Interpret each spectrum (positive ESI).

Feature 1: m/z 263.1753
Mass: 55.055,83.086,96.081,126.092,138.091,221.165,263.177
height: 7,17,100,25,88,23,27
ion: C4H7+,C6H11+ (C9H12N2O2 lost),C6H10N+ (C9H13NO2 lost),C7H12NO+ (C8H11NO lost),C8H12NO+ (C7H11NO lost),C13H21N2O+ (C2H2O lost),C15H23N2O2+ (precursor)
Annotation: Tentative composition C15H23N2O2+. Estimated probability 0.58. RT = 3.5 min

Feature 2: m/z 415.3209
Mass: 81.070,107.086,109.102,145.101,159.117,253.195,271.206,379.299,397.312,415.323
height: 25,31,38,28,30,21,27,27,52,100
ion: C6H9+,C8H11+,C8H13+,C11H13+,C12H15+,-,C19H27O+ (C8H16O2 lost),C27H39O+ (2 H2O lost),C27H41O2+ (H2O lost),C27H43O3+ (precursor)
Annotation: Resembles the [M+H-2H2O]+ spectrum of 2alpha,3beta,12alpha,21,24(R),25-Hexahydroxylanost-8-ene (CC(C)(O)C(O)CCC(CO)C1CCC2(C)C3=C(CC(O)C12C)C1(C)CC(O)C(O)C(C)(C)C1CC3, m/z 473.3625); the precursor differs by -C3H6O. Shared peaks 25, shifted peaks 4. Ion formula C27H43O3+. The formula is firmer than the structure. RT = 3.6 min

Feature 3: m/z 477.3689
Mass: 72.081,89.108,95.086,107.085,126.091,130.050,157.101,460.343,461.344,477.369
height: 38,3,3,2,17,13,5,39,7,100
ion: C4H10N+,C4H13N2+,C7H11+,C8H11+,C7H12NO+,C5H8NO3+,C12H13+,C28H46NO4+ (NH3 lost),-,C28H49N2O4+ (precursor)
Annotation: Likely formula C28H48N2O4 ([M+H]+, ion C28H49N2O4+). Estimated probability 0.82. RT = 3.7 min.
Possible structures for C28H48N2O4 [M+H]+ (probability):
CC(CCC(=O)NCCCCN)C1CCC2C3C(=O)C(O)C4CC(O)CCC4(C)C3CCC12C (in silico) 11%
CC(CCC(=O)NCCCCN)C1CCC2C3C(=O)CC4CC(O)CCC4(C)C3CC(O)C12C (in silico) 3%
none of these 86%

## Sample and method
Sample origin: Rattus norvegicus
MS platform: Q Exactive
Preparation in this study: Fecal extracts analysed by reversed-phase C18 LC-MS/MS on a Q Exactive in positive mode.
Setting: normal light-dark cycle
Material: feces
Treatment: prebiotic diet
Dataset: ONR Primary - Rat - fecal
